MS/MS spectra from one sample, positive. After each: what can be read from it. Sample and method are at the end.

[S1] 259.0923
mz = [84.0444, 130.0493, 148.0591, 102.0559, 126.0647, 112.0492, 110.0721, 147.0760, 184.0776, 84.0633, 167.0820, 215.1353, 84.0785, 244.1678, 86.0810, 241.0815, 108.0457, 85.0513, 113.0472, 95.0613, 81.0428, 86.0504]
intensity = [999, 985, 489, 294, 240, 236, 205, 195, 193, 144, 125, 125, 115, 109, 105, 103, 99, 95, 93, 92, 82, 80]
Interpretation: Ion formula C10H15N2O6+; adduct and structure open. Likely class: Carboxylic acids and derivatives. Elutes at 0.4 min.
Fragment ions: 84.0444 C4H6NO+; 130.0493 C5H8NO3+; 147.0760 C5H11N2O3+; 167.0820 C8H11N2O2+ loss of C2H4O4; 241.0815 C10H13N2O5+ loss of H2O

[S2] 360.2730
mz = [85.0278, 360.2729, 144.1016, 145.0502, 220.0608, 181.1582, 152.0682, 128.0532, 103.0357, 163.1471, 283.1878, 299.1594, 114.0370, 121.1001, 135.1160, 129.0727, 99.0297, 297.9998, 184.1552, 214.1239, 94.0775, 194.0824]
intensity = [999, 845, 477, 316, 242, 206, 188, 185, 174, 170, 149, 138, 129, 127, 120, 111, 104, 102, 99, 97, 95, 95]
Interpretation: CAR 12:0;O, C19H37NO5, [M+H]+; acylcarnitine by its class-specific fragments. Elutes at 2.5 min.
Fragment ions: 85.0278 C4H5O2+; 121.1001 C9H13+; 135.1160 C10H15+; 144.1016 C7H14NO2+; 145.0502 C6H9O4+; 163.1471 C12H19+; 181.1582 C12H21O+; 360.2729 C19H38NO5+ (precursor)

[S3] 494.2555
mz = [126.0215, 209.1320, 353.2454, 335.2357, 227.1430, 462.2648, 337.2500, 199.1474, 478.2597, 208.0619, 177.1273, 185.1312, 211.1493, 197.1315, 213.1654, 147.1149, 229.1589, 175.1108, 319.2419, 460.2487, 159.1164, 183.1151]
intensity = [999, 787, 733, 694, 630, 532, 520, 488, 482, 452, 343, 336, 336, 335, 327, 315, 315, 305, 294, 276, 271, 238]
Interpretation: Tentative composition C26H40NO6S+. Another ion of the same compound would help confirm this. Elutes at 2.2 min.
Fragment ions: 126.0215 C2H8NO3S+; 159.1164 C12H15+; 175.1108 C12H15O+; 177.1273 C12H17O+; 197.1315 C15H17+; 199.1474 C15H19+; 209.1320 C16H17+; 227.1430 C16H19O+; 229.1589 C16H21O+; 319.2419 C24H31+; 335.2357 C24H31O+; 353.2454 C24H33O2+

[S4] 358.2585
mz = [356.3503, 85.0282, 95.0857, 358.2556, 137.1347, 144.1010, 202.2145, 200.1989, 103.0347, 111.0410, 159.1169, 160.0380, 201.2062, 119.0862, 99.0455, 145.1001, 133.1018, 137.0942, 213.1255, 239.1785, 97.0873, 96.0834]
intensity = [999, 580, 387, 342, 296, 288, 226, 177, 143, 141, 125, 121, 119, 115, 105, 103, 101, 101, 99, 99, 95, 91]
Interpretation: [M+H]+ of CAR 12:1;O, C19H35NO5 (rule-based lipid annotation). Elutes at 2.4 min.
Fragment ions: 85.0282 C4H5O2+; 95.0857 C7H11+; 119.0862 C9H11+; 133.1018 C10H13+; 144.1010 C7H14NO2+; 145.1001 C11H13+; 159.1169 C12H15+; 239.1785 C18H23+; 358.2556 C19H36NO5+ (precursor)

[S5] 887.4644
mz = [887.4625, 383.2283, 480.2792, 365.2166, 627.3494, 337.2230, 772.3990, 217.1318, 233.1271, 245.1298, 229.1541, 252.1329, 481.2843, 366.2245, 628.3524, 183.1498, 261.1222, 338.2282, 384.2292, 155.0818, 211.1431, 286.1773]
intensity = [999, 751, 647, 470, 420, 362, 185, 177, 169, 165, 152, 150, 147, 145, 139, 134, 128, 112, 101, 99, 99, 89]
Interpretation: C46H63N8O10+; most likely C46H62N8O10 as [M+H]+. No structure assigned. Likely class: Carboxylic acids and derivatives. Elutes at 2.2 min.
Chance of each structure for C46H62N8O10 [M+H]+: CCC(C)C(NC(=O)C1CCCN1C(=O)CNC(=O)C1CCCN1C(=O)C(Cc1ccccc1)NC(=O)C1CCCN1C(=O)C(N)Cc1ccc(O)cc1)C(=O)N1CCCC1C(=O)O: 38%; CC(C)CC(NC(=O)C1CCCN1C(=O)CNC(=O)C1CCCN1C(=O)C(Cc1ccccc1)NC(=O)C1CCCN1C(=O)C(N)Cc1ccc(O)cc1)C(=O)N1CCCC1C(=O)O (in silico): 3%; not listed: 59%
Fragment ions: 155.0818 C7H11N2O2+; 183.1498 C10H19N2O+; 211.1431 C11H19N2O2+; 229.1541 C11H21N2O3+; 261.1222 C14H17N2O3+; 772.3990 C41H54N7O8+; 887.4625 C46H63N8O10+ (precursor)

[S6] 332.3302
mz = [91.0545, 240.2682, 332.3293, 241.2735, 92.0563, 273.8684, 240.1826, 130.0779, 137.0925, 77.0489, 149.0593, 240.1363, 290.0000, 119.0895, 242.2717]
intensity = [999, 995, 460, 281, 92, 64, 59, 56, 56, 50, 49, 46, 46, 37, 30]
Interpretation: Ion formula C23H42N+; adduct and structure open. Likely class: Benzene and substituted derivatives. Elutes at 4.8 min.
Fragment ions: 91.0545 C7H7+; 240.2682 C16H34N+ loss of C7H8; 332.3293 C23H42N+ (precursor)

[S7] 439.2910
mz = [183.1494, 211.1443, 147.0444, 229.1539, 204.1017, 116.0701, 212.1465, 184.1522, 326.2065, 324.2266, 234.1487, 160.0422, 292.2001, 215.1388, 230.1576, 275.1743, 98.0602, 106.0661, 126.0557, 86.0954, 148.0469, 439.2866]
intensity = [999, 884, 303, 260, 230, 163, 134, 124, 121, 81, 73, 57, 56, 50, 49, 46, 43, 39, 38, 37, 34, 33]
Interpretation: C22H39N4O5+; most likely C22H38N4O5 as [M+H]+. No structure assigned. Likely class: Polypeptides. Elutes at 2.0 min.
Chance of each structure for C22H38N4O5 [M+H]+: CCC(C)C(N)C(=O)N1CCCC1C(=O)NC(CC(C)C)C(=O)N1CCCC1C(=O)O (in silico): 4%; CC(C)CC(N)C(=O)N1CCCC1C(=O)NC(CC(C)C)C(=O)N1CCCC1C(=O)O (in silico): 4%; CCC(C)C(N)C(=O)N1CCCC1C(=O)NC(C(=O)N1CCCC1C(=O)O)C(C)CC (in silico): 3%; not listed: 89%
Fragment ions: 98.0602 C5H8NO+; 116.0701 C5H10NO2+; 147.0444 C9H7O2+; 183.1494 C10H19N2O+; 204.1017 C12H14NO2+; 211.1443 C11H19N2O2+; 215.1388 C10H19N2O3+; 229.1539 C11H21N2O3+; 234.1487 C14H20NO2+; 275.1743 C16H23N2O2+; 324.2266 C17H30N3O3+; 326.2065 C16H28N3O4+; 439.2866 C22H39N4O5+ (precursor)

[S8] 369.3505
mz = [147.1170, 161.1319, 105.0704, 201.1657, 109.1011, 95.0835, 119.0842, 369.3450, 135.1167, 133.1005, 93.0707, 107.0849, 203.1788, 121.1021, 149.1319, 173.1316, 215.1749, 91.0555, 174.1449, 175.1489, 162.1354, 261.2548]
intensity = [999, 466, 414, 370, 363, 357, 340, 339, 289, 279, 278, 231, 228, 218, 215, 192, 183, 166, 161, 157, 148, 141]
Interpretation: Ion formula C27H45+; adduct and structure open. Likely class: Steroids and steroid derivatives. Elutes at 6.7 min.
Fragment ions: 93.0707 C7H9+; 105.0704 C8H9+; 107.0849 C8H11+; 109.1011 C8H13+; 133.1005 C10H13+; 135.1167 C10H15+; 147.1170 C11H15+; 149.1319 C11H17+; 161.1319 C12H17+; 173.1316 C13H17+; 175.1489 C13H19+; 203.1788 C15H23+

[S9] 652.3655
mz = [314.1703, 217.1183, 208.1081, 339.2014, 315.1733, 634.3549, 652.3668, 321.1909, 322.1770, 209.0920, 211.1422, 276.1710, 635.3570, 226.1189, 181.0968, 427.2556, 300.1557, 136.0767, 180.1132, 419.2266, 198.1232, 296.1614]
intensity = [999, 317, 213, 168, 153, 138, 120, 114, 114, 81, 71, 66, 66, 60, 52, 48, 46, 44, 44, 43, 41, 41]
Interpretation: C30H50N7O9+; most likely C30H49N7O9 as [M+H]+. No structure assigned. Likely class: Polypeptides. Elutes at 1.8 min.
Chance of each structure for C30H49N7O9 [M+H]+: CC(C)CC(NC(=O)C1CCCN1C(=O)C(N)CCC(N)=O)C(=O)N1CCCC1C(=O)N1CCCC1C(=O)NC(C(=O)O)C(C)O (in silico): 8%; CCC(C)C(NC(=O)C1CCCN1C(=O)C(N)CCC(N)=O)C(=O)N1CCCC1C(=O)N1CCCC1C(=O)NC(C(=O)O)C(C)O (in silico): 4%; not listed: 88%
Fragment ions: 180.1132 C9H14N3O+; 181.0968 C9H13N2O2+; 198.1232 C9H16N3O2+; 208.1081 C10H14N3O2+; 209.0920 C10H13N2O3+; 226.1189 C10H16N3O3+; 276.1710 C15H22N3O2+; 314.1703 C14H24N3O5+; 427.2556 C20H35N4O6+; 634.3549 C30H48N7O8+ loss of H2O; 652.3668 C30H50N7O9+ (precursor)

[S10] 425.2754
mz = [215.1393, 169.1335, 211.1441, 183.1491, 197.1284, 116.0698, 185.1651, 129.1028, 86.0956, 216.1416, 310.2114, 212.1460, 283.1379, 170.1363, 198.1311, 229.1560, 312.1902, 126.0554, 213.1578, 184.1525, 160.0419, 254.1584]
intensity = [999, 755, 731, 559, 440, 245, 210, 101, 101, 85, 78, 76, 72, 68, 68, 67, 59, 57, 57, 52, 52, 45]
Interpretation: C21H37N4O5+; most likely C21H36N4O5 as [M+H]+. No structure assigned. Elutes at 1.9 min.
Chance of each structure for C21H36N4O5 [M+H]+: CC(C)CC(N)C(=O)N1CCCC1C(=O)NC(C(=O)N1CCCC1C(=O)O)C(C)C (in silico): 14%; CCC(C)C(N)C(=O)N1CCCC1C(=O)NC(C(=O)N1CCCC1C(=O)O)C(C)C (in silico): 4%; not listed: 82%
Fragment ions: 86.0956 C5H12N+; 116.0698 C5H10NO2+; 126.0554 C6H8NO2+; 129.1028 C6H13N2O+; 169.1335 C9H17N2O+; 183.1491 C10H19N2O+; 185.1651 C10H21N2O+; 197.1284 C10H17N2O2+; 211.1441 C11H19N2O2+; 215.1393 C10H19N2O3+; 310.2114 C16H28N3O3+; 312.1902 C15H26N3O4+

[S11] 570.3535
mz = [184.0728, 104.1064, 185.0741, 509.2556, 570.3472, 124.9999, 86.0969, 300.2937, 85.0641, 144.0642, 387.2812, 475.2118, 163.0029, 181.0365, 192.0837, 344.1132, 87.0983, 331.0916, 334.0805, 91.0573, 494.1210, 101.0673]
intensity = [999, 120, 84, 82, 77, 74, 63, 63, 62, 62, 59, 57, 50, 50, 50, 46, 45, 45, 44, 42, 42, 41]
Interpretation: Level 3: LPC 22:5 | C30H52NO7P | [M+H]+. Elutes at 3.7 min.
Fragment ions: 85.0641 C5H9O+; 86.0969 C5H12N+; 104.1064 C5H14NO+; 124.9999 C2H6O4P+; 184.0728 C5H15NO4P+

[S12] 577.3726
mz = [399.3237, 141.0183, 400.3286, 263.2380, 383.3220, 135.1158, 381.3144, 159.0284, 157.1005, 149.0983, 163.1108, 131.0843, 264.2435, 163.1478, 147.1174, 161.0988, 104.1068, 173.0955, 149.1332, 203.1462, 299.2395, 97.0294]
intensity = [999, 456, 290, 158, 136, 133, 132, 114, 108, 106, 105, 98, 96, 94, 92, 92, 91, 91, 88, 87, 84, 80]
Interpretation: Ion formula C33H53O8+; adduct and structure open. Elutes at 3.5 min.
Fragment ions: 135.1158 C10H15+; 141.0183 C6H5O4+; 147.1174 C11H15+; 149.1332 C11H17+; 157.1005 C12H13+; 159.0284 C6H7O5+; 163.1108 C11H15O+; 163.1478 C12H19+; 173.0955 C12H13O+; 263.2380 C18H31O+; 381.3144 C27H41O+; 399.3237 C27H43O2+

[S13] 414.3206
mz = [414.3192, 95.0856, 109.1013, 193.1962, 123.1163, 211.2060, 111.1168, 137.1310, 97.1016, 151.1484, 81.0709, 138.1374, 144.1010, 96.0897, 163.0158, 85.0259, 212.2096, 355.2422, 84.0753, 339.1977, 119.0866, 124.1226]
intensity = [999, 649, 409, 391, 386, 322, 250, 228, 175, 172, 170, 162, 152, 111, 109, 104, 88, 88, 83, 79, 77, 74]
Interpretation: Ion formula C23H44NO5+; adduct and structure open. Elutes at 3.4 min.
Fragment ions: 95.0856 C7H11+; 97.1016 C7H13+; 109.1013 C8H13+; 111.1168 C8H15+; 123.1163 C9H15+; 144.1010 C7H14NO2+; 151.1484 C11H19+; 211.2060 C14H27O+; 414.3192 C23H44NO5+ (precursor)

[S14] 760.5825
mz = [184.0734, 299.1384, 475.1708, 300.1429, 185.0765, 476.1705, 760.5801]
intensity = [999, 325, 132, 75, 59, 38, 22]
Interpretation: Fragments are those of a phosphatidylcholine. Mass fits PC 34:1, C42H82NO8P, as [M+H]+. Elutes at 2.9 min.
Fragment ions: 184.0734 C5H15NO4P+; 760.5801 C42H83NO8P+ (precursor)

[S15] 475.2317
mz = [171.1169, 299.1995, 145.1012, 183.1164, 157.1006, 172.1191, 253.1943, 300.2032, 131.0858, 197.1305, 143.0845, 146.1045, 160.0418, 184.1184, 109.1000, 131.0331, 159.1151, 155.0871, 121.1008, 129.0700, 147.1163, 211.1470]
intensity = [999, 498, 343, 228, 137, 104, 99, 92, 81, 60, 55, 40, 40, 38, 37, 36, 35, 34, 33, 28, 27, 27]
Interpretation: C26H35O8+; most likely C26H34O8 as [M+H]+. No structure assigned. Elutes at 2.4 min.
Fragment ions: 131.0858 C10H11+; 143.0845 C11H11+; 145.1012 C11H13+; 157.1006 C12H13+; 171.1169 C13H15+; 183.1164 C14H15+; 253.1943 C19H25+; 299.1995 C20H27O2+

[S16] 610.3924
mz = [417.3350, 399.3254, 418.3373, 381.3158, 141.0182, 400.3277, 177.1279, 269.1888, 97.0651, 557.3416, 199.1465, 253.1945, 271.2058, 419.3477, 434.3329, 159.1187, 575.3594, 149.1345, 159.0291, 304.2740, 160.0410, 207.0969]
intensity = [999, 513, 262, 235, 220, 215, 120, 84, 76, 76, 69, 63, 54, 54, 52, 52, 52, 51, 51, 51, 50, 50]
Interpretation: C33H56NO9+; most likely C33H52O9 as [M+NH4]+. No structure assigned. Likely class: Steroids and steroid derivatives. Elutes at 2.9 min.
Fragment ions: 97.0651 C6H9O+; 141.0182 C6H5O4+; 159.0291 C6H7O5+; 177.1279 C12H17O+; 253.1945 C19H25+; 269.1888 C19H25O+; 271.2058 C19H27O+; 381.3158 C27H41O+; 399.3254 C27H43O2+; 417.3350 C27H45O3+; 575.3594 C33H51O8+ loss of H2O + NH3

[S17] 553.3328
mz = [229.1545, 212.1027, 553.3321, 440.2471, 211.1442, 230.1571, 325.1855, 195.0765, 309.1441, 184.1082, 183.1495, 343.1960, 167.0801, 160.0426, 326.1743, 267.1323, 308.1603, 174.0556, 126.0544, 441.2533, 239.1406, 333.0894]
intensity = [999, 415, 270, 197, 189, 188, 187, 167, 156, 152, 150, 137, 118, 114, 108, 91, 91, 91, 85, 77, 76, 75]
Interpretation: C26H45N6O7+; most likely C26H44N6O7 as [M+H]+. No structure assigned. Elutes at 1.9 min.
Fragment ions: 126.0544 C6H8NO2+; 167.0801 C6H9N5O+•; 174.0556 C10H8NO2+; 183.1495 C10H19N2O+; 184.1082 C8H14N3O2+; 195.0765 C9H11N2O3+; 211.1442 C11H19N2O2+; 212.1027 C9H14N3O3+; 229.1545 C11H21N2O3+; 308.1603 C15H22N3O4+; 309.1441 C15H21N2O5+; 325.1855 C15H25N4O4+; 343.1960 C15H27N4O5+; 553.3321 C26H45N6O7+ (precursor)

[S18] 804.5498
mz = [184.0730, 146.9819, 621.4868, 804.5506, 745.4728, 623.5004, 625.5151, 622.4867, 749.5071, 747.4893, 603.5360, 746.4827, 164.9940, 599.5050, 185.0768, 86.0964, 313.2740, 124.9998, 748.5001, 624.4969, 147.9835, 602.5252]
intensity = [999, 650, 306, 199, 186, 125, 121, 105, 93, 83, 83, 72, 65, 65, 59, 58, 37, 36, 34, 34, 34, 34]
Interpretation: Ion formula C44H80NNaO8P+; adduct and structure open. Likely class: Glycerophospholipids. Elutes at 6.5 min.
Fragment ions: 86.0964 C5H12N+; 146.9819 C2H5NaO4P+; 599.5050 C39H67O4+; 603.5360 C39H71O4+; 747.4893 C41H73NaO8P+ loss of C3H7N; 804.5506 C44H80NNaO8P+ (precursor)

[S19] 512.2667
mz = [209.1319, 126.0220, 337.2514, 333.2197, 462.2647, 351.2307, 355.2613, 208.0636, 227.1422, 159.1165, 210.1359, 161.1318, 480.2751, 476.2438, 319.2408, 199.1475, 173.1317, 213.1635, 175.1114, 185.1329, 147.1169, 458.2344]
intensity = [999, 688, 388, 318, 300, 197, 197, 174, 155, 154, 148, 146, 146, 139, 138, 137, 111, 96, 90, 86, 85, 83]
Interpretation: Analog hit: taurohyocholic acid | CC(CCC(=O)NCCS(=O)(=O)O)C1CCC2C3C(O)C(O)C4CC(O)CCC4(C)C3CCC12C | [M+H-H2O]+ | delta +13.9793 | +O -H2. Ion formula C26H42NO7S+. Treat the relationship as a lead only. Elutes at 2.1 min.
Fragment ions: 126.0220 C2H8NO3S+; 147.1169 C11H15+; 159.1165 C12H15+; 161.1318 C12H17+; 173.1317 C13H17+; 175.1114 C12H15O+; 185.1329 C14H17+; 199.1475 C15H19+; 208.0636 C7H14NO4S+; 209.1319 C16H17+; 213.1635 C16H21+; 227.1422 C16H19O+; 319.2408 C24H31+; 333.2197 C24H29O+; 337.2514 C24H33O+; 351.2307 C24H31O2+; 355.2613 C24H35O2+; 476.2438 C26H38NO5S+ loss of 2 H2O

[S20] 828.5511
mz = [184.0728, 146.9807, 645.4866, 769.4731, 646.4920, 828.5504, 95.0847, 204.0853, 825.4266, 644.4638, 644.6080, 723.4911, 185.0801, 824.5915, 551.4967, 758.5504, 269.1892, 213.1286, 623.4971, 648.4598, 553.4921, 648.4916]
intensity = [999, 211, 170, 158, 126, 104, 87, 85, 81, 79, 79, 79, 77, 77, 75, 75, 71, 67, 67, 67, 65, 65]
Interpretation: Ion formula C46H80NNaO8P+; adduct and structure open. Likely class: Glycerophospholipids. Another ion of the same compound would help confirm this. Elutes at 5.8 min.
Fragment ions: 95.0847 C7H11+; 146.9807 C2H5NaO4P+; 185.0801 C9H13O4+; 269.1892 C19H25O+; 644.6080 C44H79NNa+; 648.4916 C33H72NNaO7P+; 723.4911 C39H73NaO8P+; 828.5504 C46H80NNaO8P+ (precursor)

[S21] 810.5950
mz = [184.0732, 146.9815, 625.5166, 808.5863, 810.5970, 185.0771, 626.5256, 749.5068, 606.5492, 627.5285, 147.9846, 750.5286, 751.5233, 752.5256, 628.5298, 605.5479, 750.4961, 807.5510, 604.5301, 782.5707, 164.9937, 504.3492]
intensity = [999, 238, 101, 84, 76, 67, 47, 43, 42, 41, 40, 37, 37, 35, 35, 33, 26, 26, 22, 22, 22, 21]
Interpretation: C46H85NO8P+; most likely C46H84NO8P as [M+H]+. No structure assigned. Elutes at 5.1 min.
Fragment ions: 184.0732 C5H15NO4P+; 626.5256 C37H73NO4P+; 810.5970 C46H85NO8P+ (precursor)

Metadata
Sample origin: Mus musculus
Instrument: impact
Genotype: ApoE knockout
Material: feces
Project: ApoE-Knockout Mice Hypoxia Antibiotics
MassIVE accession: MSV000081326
